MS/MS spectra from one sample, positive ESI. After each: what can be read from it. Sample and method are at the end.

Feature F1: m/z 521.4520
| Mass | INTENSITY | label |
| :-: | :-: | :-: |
| 93.0695 | 71 | C7H9+ |
| 95.0850 | 605 | C7H11+ |
| 97.1006 | 201 | C7H13+ |
| 107.0848 | 78 | C8H11+ |
| 109.1005 | 377 | C8H13+ |
| 111.0798 | 28 | C7H11O+ |
| 111.1162 | 170 | C8H15+ |
| 121.1004 | 263 | C9H13+ |
| 123.1161 | 274 | C9H15+ |
| 135.1158 | 270 | C10H15+ |
| 137.1315 | 150 | C10H17+ |
| 149.1314 | 121 | C11H17+ |
| 151.1468 | 38 | C11H19+ |
| 153.1263 | 44 | C10H17O+ |
| 163.1470 | 41 | C12H19+ |
| 177.1626 | 25 | C13H21+ |
| 184.0715 | 36 |  |
| 193.1935 | 44 | C14H25+ |
| 211.2038 | 198 | C14H27O+ |
| 219.2090 | 86 | C16H27+ |
| 237.2195 | 205 | C16H29O+ |
| 521.4525 | 999 | precursor |
Identity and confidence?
Ion formula C33H61O4+; adduct and structure open. Observed at 34.5 min.

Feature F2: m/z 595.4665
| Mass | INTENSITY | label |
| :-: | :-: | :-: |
| 91.0537 | 539 | C7H7+ |
| 93.0693 | 424 | C7H9+ |
| 95.0487 | 64 | C6H7O+ |
| 95.0849 | 859 | C7H11+ |
| 97.1007 | 184 | C7H13+ |
| 105.0694 | 336 | C8H9+ |
| 107.0847 | 284 | C8H11+ |
| 109.1004 | 546 | C8H13+ |
| 111.1160 | 119 | C8H15+ |
| 117.0691 | 389 | C9H9+ |
| 119.0846 | 401 | C9H11+ |
| 121.1003 | 223 | C9H13+ |
| 123.0798 | 65 | C8H11O+ |
| 123.1160 | 277 | C9H15+ |
| 129.0687 | 142 | C10H9+ |
| 131.0846 | 606 | C10H11+ |
| 133.1001 | 255 | C10H13+ |
| 135.1159 | 103 | C10H15+ |
| 137.1312 | 90 | C10H17+ |
| 143.0841 | 203 | C11H11+ |
| 145.0997 | 358 | C11H13+ |
| 147.1151 | 154 | C11H15+ |
| 155.0836 | 69 | C12H11+ |
| 157.1001 | 153 | C12H13+ |
| 159.1154 | 232 | C12H15+ |
| 161.1319 | 75 | C12H17+ |
| 169.0996 | 80 | C13H13+ |
| 171.1152 | 88 | C13H15+ |
| 184.0724 | 119 | C9H12O4+• |
| 185.1309 | 81 | C14H17+ |
| 193.1930 | 68 | C14H25+ |
| 201.1620 | 109 | C15H21+ |
| 211.2034 | 219 | C14H27O+ |
| 285.2397 | 236 | C17H33O3+ |
| 311.2573 | 64 | C19H35O3+ |
| 595.4686 | 999 | precursor |
Annotation?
Ion C39H63O4+, likely [M+H-H2O]+ of C39H64O5; structure open. Observed at 34.8 min.

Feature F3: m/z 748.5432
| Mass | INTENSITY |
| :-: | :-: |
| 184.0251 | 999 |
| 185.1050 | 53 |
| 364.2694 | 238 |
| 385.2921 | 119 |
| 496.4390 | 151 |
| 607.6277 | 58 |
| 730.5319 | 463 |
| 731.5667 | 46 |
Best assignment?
No annotation. Observed at 34.9 min.

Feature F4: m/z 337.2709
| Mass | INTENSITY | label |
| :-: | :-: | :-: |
| 91.0537 | 58 | C7H7+ |
| 93.0694 | 126 | C7H9+ |
| 95.0850 | 470 | C7H11+ |
| 97.0642 | 46 | C6H9O+ |
| 97.1006 | 119 | C7H13+ |
| 105.0693 | 63 | C8H9+ |
| 107.0849 | 117 | C8H11+ |
| 109.1005 | 249 | C8H13+ |
| 111.0799 | 31 | C7H11O+ |
| 111.1161 | 37 | C8H15+ |
| 119.0848 | 92 | C9H11+ |
| 121.1004 | 134 | C9H13+ |
| 123.0800 | 22 | C8H11O+ |
| 123.1161 | 157 | C9H15+ |
| 125.0953 | 32 | C8H13O+ |
| 133.1003 | 124 | C10H13+ |
| 135.1158 | 80 | C10H15+ |
| 137.0953 | 21 | C9H13O+ |
| 137.1316 | 54 | C10H17+ |
| 147.1159 | 89 | C11H15+ |
| 149.1314 | 57 | C11H17+ |
| 151.1473 | 27 | C11H19+ |
| 153.1262 | 20 | C10H17O+ |
| 161.1313 | 80 | C12H17+ |
| 163.1468 | 39 | C12H19+ |
| 175.1469 | 64 | C13H19+ |
| 245.2251 | 29 | C18H29+ |
| 263.2350 | 72 | C18H31O+ |
| 337.2714 | 999 | precursor |
Which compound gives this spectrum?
Ion formula C21H37O3+; adduct and structure open. Observed at 34.9 min.

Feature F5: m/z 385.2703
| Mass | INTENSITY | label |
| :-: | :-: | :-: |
| 91.0536 | 886 | C7H7+ |
| 93.0693 | 999 | C7H9+ |
| 95.0485 | 114 | C6H7O+ |
| 95.0849 | 545 | C7H11+ |
| 97.0642 | 185 | C6H9O+ |
| 105.0692 | 699 | C8H9+ |
| 107.0848 | 489 | C8H11+ |
| 109.0641 | 235 | C7H9O+ |
| 109.1005 | 185 | C8H13+ |
| 117.0691 | 431 | C9H9+ |
| 119.0847 | 734 | C9H11+ |
| 121.1003 | 372 | C9H13+ |
| 123.0794 | 89 | C8H11O+ |
| 123.1156 | 57 | C9H15+ |
| 129.0690 | 196 | C10H9+ |
| 131.0846 | 668 | C10H11+ |
| 133.1002 | 466 | C10H13+ |
| 135.0792 | 77 | C9H11O+ |
| 135.1157 | 106 | C10H15+ |
| 141.0687 | 69 | C11H9+ |
| 143.0845 | 205 | C11H11+ |
| 145.1001 | 388 | C11H13+ |
| 147.1155 | 259 | C11H15+ |
| 155.0842 | 73 | C12H11+ |
| 157.1001 | 149 | C12H13+ |
| 159.1156 | 268 | C12H15+ |
| 161.0946 | 56 | C11H13O+ |
| 161.1310 | 150 | C12H17+ |
| 171.1155 | 139 | C13H15+ |
| 173.1314 | 135 | C13H17+ |
| 175.1475 | 58 | C13H19+ |
| 183.1155 | 58 | C14H15+ |
| 185.1308 | 75 | C14H17+ |
| 187.1467 | 58 | C14H19+ |
| 367.3330 | 112 |  |
| 385.2707 | 731 | precursor |
What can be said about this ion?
Ion formula C25H37O3+; adduct and structure open. Observed at 35.3 min.

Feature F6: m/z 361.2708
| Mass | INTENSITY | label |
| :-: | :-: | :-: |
| 91.0537 | 924 | C7H7+ |
| 93.0693 | 873 | C7H9+ |
| 95.0849 | 843 | C7H11+ |
| 97.0642 | 193 | C6H9O+ |
| 105.0691 | 744 | C8H9+ |
| 107.0848 | 580 | C8H11+ |
| 109.1005 | 310 | C8H13+ |
| 117.0693 | 296 | C9H9+ |
| 119.0847 | 999 | C9H11+ |
| 121.1004 | 559 | C9H13+ |
| 123.0794 | 153 | C8H11O+ |
| 123.1160 | 82 | C9H15+ |
| 129.0537 | 646 | C6H9O3+ |
| 129.0689 | 114 | C10H9+ |
| 131.0847 | 385 | C10H11+ |
| 133.1003 | 639 | C10H13+ |
| 135.0796 | 100 | C9H11O+ |
| 135.1158 | 266 | C10H15+ |
| 143.0845 | 193 | C11H11+ |
| 145.1001 | 292 | C11H13+ |
| 147.1156 | 392 | C11H15+ |
| 149.1312 | 87 | C11H17+ |
| 157.1001 | 243 | C12H13+ |
| 159.1156 | 107 | C12H15+ |
| 161.0945 | 75 | C11H13O+ |
| 161.1316 | 157 | C12H17+ |
| 171.1154 | 175 | C13H15+ |
| 175.1463 | 148 | C13H19+ |
| 177.1626 | 80 | C13H21+ |
| 185.1305 | 139 | C14H17+ |
| 189.1628 | 75 | C14H21+ |
| 199.1468 | 78 | C15H19+ |
| 203.1776 | 377 | C15H23+ |
| 269.2246 | 266 | C20H29+ |
| 287.2346 | 221 | C20H31O+ |
| 361.2718 | 672 | precursor |
What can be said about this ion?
Ion formula C23H37O3+; adduct and structure open. Observed at 35.5 min.

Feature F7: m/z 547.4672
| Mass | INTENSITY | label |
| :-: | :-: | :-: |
| 91.0539 | 39 | C7H7+ |
| 93.0693 | 141 | C7H9+ |
| 95.0850 | 606 | C7H11+ |
| 97.0641 | 27 | C6H9O+ |
| 97.1007 | 156 | C7H13+ |
| 99.0797 | 26 | C6H11O+ |
| 105.0692 | 37 | C8H9+ |
| 107.0849 | 125 | C8H11+ |
| 109.1005 | 389 | C8H13+ |
| 111.0801 | 28 | C7H11O+ |
| 111.1162 | 120 | C8H15+ |
| 119.0847 | 36 | C9H11+ |
| 121.1004 | 279 | C9H13+ |
| 123.1161 | 302 | C9H15+ |
| 125.0949 | 31 | C8H13O+ |
| 133.1004 | 78 | C10H13+ |
| 135.1158 | 228 | C10H15+ |
| 137.1314 | 161 | C10H17+ |
| 139.1111 | 25 | C9H15O+ |
| 147.1161 | 37 | C11H15+ |
| 149.1313 | 109 | C11H17+ |
| 151.1471 | 50 | C11H19+ |
| 153.1263 | 36 | C10H17O+ |
| 161.1311 | 62 | C12H17+ |
| 163.1472 | 54 | C12H19+ |
| 175.1467 | 48 | C13H19+ |
| 211.2039 | 119 | C14H27O+ |
| 219.2095 | 72 | C16H27+ |
| 237.2195 | 124 | C16H29O+ |
| 245.2245 | 26 | C18H29+ |
| 263.2351 | 112 | C18H31O+ |
| 547.4678 | 999 | precursor |
Annotation?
Ion formula C35H63O4+; adduct and structure open. Observed at 36.1 min.

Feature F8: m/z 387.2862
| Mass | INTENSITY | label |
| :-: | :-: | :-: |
| 91.0537 | 643 | C7H7+ |
| 93.0693 | 743 | C7H9+ |
| 95.0487 | 36 | C6H7O+ |
| 95.0850 | 698 | C7H11+ |
| 97.1008 | 35 | C7H13+ |
| 99.0798 | 52 | C6H11O+ |
| 105.0692 | 557 | C8H9+ |
| 107.0848 | 491 | C8H11+ |
| 109.0642 | 57 | C7H9O+ |
| 109.1005 | 291 | C8H13+ |
| 117.0692 | 276 | C9H9+ |
| 119.0848 | 555 | C9H11+ |
| 121.1004 | 399 | C9H13+ |
| 123.0795 | 39 | C8H11O+ |
| 123.1158 | 64 | C9H15+ |
| 129.0689 | 94 | C10H9+ |
| 131.0846 | 462 | C10H11+ |
| 133.1002 | 421 | C10H13+ |
| 135.1159 | 225 | C10H15+ |
| 143.0845 | 95 | C11H11+ |
| 145.1001 | 269 | C11H13+ |
| 147.1157 | 245 | C11H15+ |
| 149.1314 | 75 | C11H17+ |
| 157.0996 | 85 | C12H13+ |
| 159.1156 | 157 | C12H15+ |
| 161.1314 | 123 | C12H17+ |
| 171.1154 | 72 | C13H15+ |
| 173.1312 | 130 | C13H17+ |
| 175.1466 | 79 | C13H19+ |
| 183.1147 | 36 | C14H15+ |
| 185.1314 | 37 | C14H17+ |
| 187.1468 | 69 | C14H19+ |
| 201.1616 | 50 | C15H21+ |
| 313.2505 | 42 | C22H33O+ |
| 369.3399 | 52 |  |
| 387.2871 | 999 | precursor |
What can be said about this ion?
Ion formula C25H39O3+; adduct and structure open. Observed at 36.3 min.

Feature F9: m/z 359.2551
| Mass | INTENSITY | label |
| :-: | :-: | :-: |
| 91.0538 | 499 | C7H7+ |
| 93.0694 | 503 | C7H9+ |
| 95.0487 | 56 |  |
| 95.0851 | 432 | C7H11+ |
| 97.0644 | 108 |  |
| 105.0694 | 374 | C8H9+ |
| 107.0850 | 336 | C8H11+ |
| 109.1006 | 200 | C8H13+ |
| 117.0692 | 349 | C9H9+ |
| 119.0849 | 475 | C9H11+ |
| 121.1004 | 283 | C9H13+ |
| 123.0798 | 71 | C8H11O+ |
| 129.0539 | 483 |  |
| 129.0688 | 124 | C10H9+ |
| 131.0847 | 463 | C10H11+ |
| 133.1003 | 324 | C10H13+ |
| 135.1159 | 159 | C10H15+ |
| 143.0844 | 100 | C11H11+ |
| 145.1002 | 321 | C11H13+ |
| 147.1159 | 184 | C11H15+ |
| 157.1001 | 149 | C12H13+ |
| 159.1158 | 278 | C12H15+ |
| 161.1316 | 142 | C12H17+ |
| 169.1000 | 59 | C13H13+ |
| 171.1156 | 111 | C13H15+ |
| 173.1314 | 138 | C13H17+ |
| 175.1472 | 51 | C13H19+ |
| 183.1156 | 89 | C14H15+ |
| 185.1317 | 103 |  |
| 187.1468 | 86 | C14H19+ |
| 197.1315 | 75 | C15H17+ |
| 199.1465 | 68 |  |
| 201.1622 | 199 | C15H21+ |
| 267.2092 | 214 | C20H27+ |
| 285.2192 | 172 | C20H29O+ |
| 359.2602 | 999 |  |
Identity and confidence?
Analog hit: FA 20:4;O | [M+H-H2O]+ | delta +56.0262 | +C3H4O. Ion formula C23H35O3+. The link is tentative. Observed at 36.4 min.

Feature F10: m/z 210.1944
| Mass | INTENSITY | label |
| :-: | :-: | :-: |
| 96.0802 | 50 | C6H10N+ |
| 98.0959 | 266 | C6H12N+ |
| 113.1066 | 80 | C6H13N2+ |
| 138.1267 | 515 | C9H16N+ |
| 148.1111 | 81 |  |
| 149.1190 | 106 | C10H15N+• |
| 150.0906 | 115 |  |
| 152.1058 | 58 |  |
| 153.1087 | 78 |  |
| 153.1375 | 999 | C9H17N2+ |
| 164.1053 | 83 |  |
| 192.1365 | 40 |  |
| 193.1684 | 183 | C12H21N2+ |
| 210.1949 | 339 | precursor |
Which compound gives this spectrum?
Ion C12H24N3+, likely [M+H]+ of C12H23N3; structure open. Observed at 36.6 min.

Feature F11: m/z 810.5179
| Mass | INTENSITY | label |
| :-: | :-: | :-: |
| 184.0721 | 999 | C5H15NO4P+ |
| 387.2869 | 116 | C25H39O3+ |
| 669.5409 | 164 | C43H73O5+ |
Best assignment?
Ion formula C44H77NO10P+; adduct and structure open. Observed at 36.7 min.
Ranked candidates: 0.10 CCCCCCCCCCCCCCCC(=O)OCC(COP(=O)([O-])OCC[N+](C)(C)C)OC(=O)CCCC=CCC1C=CC(=O)C1=CC1OC1CCCCC as [M+H]+; 0.09 CCCCCC(=O)C=CC=CCCCCCCCC(=O)OCC(COP(=O)(O)OCC[N+](C)(C)C)OC(=O)CCCCCCCCc1oc(CCC)c(C)c1C as [M+H]+; 0.07 CCC=CCC(O)C=CC=CCCCCCCCC(=O)OC(COC(=O)CCCCCCCCc1oc(CCC)c(C)c1C)COP(=O)(O)OCC[N+](C)(C)C as [M+H]+; 0.07 CCC=CCC=CC=CC(O)CCCCCCCC(=O)OC(COC(=O)CCCCCCCCc1oc(CCC)c(C)c1C)COP(=O)(O)OCC[N+](C)(C)C as [M+H]+; 0.07 CCCCCC=CC=CC(=O)CCCCCCCC(=O)OCC(COP(=O)(O)OCC[N+](C)(C)C)OC(=O)CCCCCCCCc1oc(CCC)c(C)c1C as [M+H]+; 0.60 other

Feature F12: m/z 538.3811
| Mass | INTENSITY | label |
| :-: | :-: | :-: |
| 149.0440 | 91 |  |
| 155.0094 | 41 | C3H8O5P+ |
| 184.0721 | 49 |  |
| 281.0499 | 57 |  |
| 283.0465 | 72 |  |
| 299.0602 | 109 |  |
| 300.0605 | 55 |  |
| 301.0568 | 141 |  |
| 366.3706 | 92 | C24H48NO+ |
| 397.3646 | 999 | C25H49O3+ |
| 417.0316 | 102 |  |
Which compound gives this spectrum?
Fragments are those of a lysophosphatidylethanolamine. Mass fits LPE 22:0, C27H56NO7P, as [M+H]+. Observed at 36.8 min.

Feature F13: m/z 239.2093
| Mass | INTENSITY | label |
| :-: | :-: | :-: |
| 98.0958 | 49 | C6H12N+ |
| 116.9674 | 18 |  |
| 124.1113 | 101 | C8H14N+ |
| 125.0953 | 57 | C8H13O+ |
| 138.1268 | 64 | C9H16N+ |
| 139.1108 | 66 | C9H15O+ |
| 164.1421 | 86 | C11H18N+ |
| 178.1578 | 29 | C12H20N+ |
| 182.1526 | 431 | C11H20NO+ |
| 196.1681 | 109 | C12H22NO+ |
| 221.1997 | 94 | C14H25N2+ |
| 222.1835 | 158 | C14H24NO+ |
| 239.2100 | 999 | precursor |
Best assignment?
Ion C14H27N2O+, likely [M+H]+ of C14H26N2O; structure open. Observed at 36.8 min.

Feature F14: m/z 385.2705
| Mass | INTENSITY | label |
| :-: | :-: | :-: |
| 91.0536 | 206 | C7H7+ |
| 93.0692 | 237 | C7H9+ |
| 95.0488 | 20 | C6H7O+ |
| 95.0849 | 150 | C7H11+ |
| 97.0642 | 82 | C6H9O+ |
| 103.0746 | 30 | C5H11O2+ |
| 105.0692 | 150 | C8H9+ |
| 107.0848 | 152 | C8H11+ |
| 109.0640 | 96 | C7H9O+ |
| 109.1004 | 66 | C8H13+ |
| 117.0690 | 131 | C9H9+ |
| 119.0846 | 202 | C9H11+ |
| 121.1003 | 128 | C9H13+ |
| 123.0799 | 23 | C8H11O+ |
| 129.0690 | 58 | C10H9+ |
| 131.0846 | 185 | C10H11+ |
| 133.1001 | 143 | C10H13+ |
| 135.0792 | 30 | C9H11O+ |
| 135.1155 | 64 | C10H15+ |
| 143.0842 | 50 | C11H11+ |
| 145.1000 | 133 | C11H13+ |
| 147.1155 | 92 | C11H15+ |
| 149.1315 | 25 | C11H17+ |
| 155.0850 | 20 | C12H11+ |
| 157.0995 | 58 | C12H13+ |
| 159.1156 | 116 | C12H15+ |
| 161.0948 | 20 | C11H13O+ |
| 161.1316 | 47 | C12H17+ |
| 169.0992 | 26 | C13H13+ |
| 171.1154 | 54 | C13H15+ |
| 173.1311 | 52 | C13H17+ |
| 185.1308 | 36 | C14H17+ |
| 187.1466 | 31 | C14H19+ |
| 201.1623 | 22 | C15H21+ |
| 367.3333 | 122 |  |
| 385.2705 | 999 | precursor |
Annotation?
Ion formula C25H37O3+; adduct and structure open. Observed at 37.0 min.

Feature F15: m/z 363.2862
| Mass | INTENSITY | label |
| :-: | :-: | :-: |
| 91.0536 | 56 | C7H7+ |
| 93.0694 | 195 | C7H9+ |
| 95.0850 | 338 | C7H11+ |
| 97.1008 | 36 | C7H13+ |
| 105.0693 | 67 | C8H9+ |
| 107.0849 | 138 | C8H11+ |
| 109.1006 | 183 | C8H13+ |
| 111.0795 | 17 | C7H11O+ |
| 117.0694 | 31 | C9H9+ |
| 119.0848 | 68 | C9H11+ |
| 121.1004 | 164 | C9H13+ |
| 123.1162 | 65 | C9H15+ |
| 131.0847 | 54 | C10H11+ |
| 133.1004 | 68 | C10H13+ |
| 135.1159 | 93 | C10H15+ |
| 137.0952 | 19 | C9H13O+ |
| 137.1316 | 23 | C10H17+ |
| 145.1003 | 40 | C11H13+ |
| 147.1156 | 52 | C11H15+ |
| 149.0221 | 48 |  |
| 149.1314 | 56 | C11H17+ |
| 151.1467 | 14 | C11H19+ |
| 159.1159 | 45 | C12H15+ |
| 161.1315 | 35 | C12H17+ |
| 163.1470 | 74 | C12H19+ |
| 173.1313 | 38 | C13H17+ |
| 175.1463 | 16 | C13H19+ |
| 177.1614 | 20 |  |
| 187.1473 | 25 | C14H19+ |
| 201.1625 | 14 | C15H21+ |
| 271.2384 | 29 |  |
| 289.2509 | 34 | C20H33O+ |
| 363.2868 | 999 | precursor |
Annotation?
[M+H-H2O]+ of MG 20:3, C23H40O4. Observed at 37.1 min.

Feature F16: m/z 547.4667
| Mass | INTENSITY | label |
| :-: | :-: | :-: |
| 91.0536 | 49 | C7H7+ |
| 93.0693 | 204 | C7H9+ |
| 95.0850 | 999 | C7H11+ |
| 97.0642 | 46 | C6H9O+ |
| 97.1006 | 266 | C7H13+ |
| 99.0799 | 49 | C6H11O+ |
| 105.0695 | 45 | C8H9+ |
| 107.0849 | 179 | C8H11+ |
| 109.1005 | 650 | C8H13+ |
| 111.0796 | 56 | C7H11O+ |
| 111.1162 | 137 | C8H15+ |
| 119.0850 | 73 | C9H11+ |
| 121.1004 | 485 | C9H13+ |
| 123.1161 | 410 | C9H15+ |
| 125.0952 | 51 | C8H13O+ |
| 133.1001 | 125 | C10H13+ |
| 135.1159 | 337 | C10H15+ |
| 137.1315 | 229 | C10H17+ |
| 139.1108 | 64 | C9H15O+ |
| 147.1160 | 90 | C11H15+ |
| 149.1315 | 140 | C11H17+ |
| 151.1470 | 65 | C11H19+ |
| 153.1261 | 48 | C10H17O+ |
| 161.1314 | 95 | C12H17+ |
| 163.1466 | 83 | C12H19+ |
| 175.1470 | 82 | C13H19+ |
| 211.2037 | 183 | C14H27O+ |
| 219.2090 | 108 | C16H27+ |
| 237.2194 | 129 | C16H29O+ |
| 245.2228 | 43 |  |
| 263.2350 | 134 | C18H31O+ |
| 547.4682 | 935 | precursor |
Which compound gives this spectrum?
Ion formula C35H63O4+; adduct and structure open. Observed at 37.1 min.

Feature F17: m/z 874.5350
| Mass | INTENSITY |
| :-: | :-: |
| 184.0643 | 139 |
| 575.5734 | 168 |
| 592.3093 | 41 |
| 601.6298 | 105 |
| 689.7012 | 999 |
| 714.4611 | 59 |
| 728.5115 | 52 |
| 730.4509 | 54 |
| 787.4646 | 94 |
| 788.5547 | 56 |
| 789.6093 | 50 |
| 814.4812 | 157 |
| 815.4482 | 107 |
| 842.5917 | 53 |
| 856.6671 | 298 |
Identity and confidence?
No confident match or formula. Observed at 37.4 min.

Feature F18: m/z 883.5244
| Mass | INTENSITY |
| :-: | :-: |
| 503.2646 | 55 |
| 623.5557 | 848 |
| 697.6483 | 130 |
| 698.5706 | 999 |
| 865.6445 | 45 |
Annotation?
Not annotated. Observed at 37.5 min.

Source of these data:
Source: Mus musculus
Study design: Lipidomics of mouse lungs during normal postnatal development, comparing post-natal day 7, day 14 and adult animals. Lipid fractions from a modified Folch extraction were analysed by LC-MS/MS.
Method: LC-MS/MS lipidomics, HSS T3 column, Velos Orbitrap, positive mode
Strain: C57BL/6J
Material: lung
Project: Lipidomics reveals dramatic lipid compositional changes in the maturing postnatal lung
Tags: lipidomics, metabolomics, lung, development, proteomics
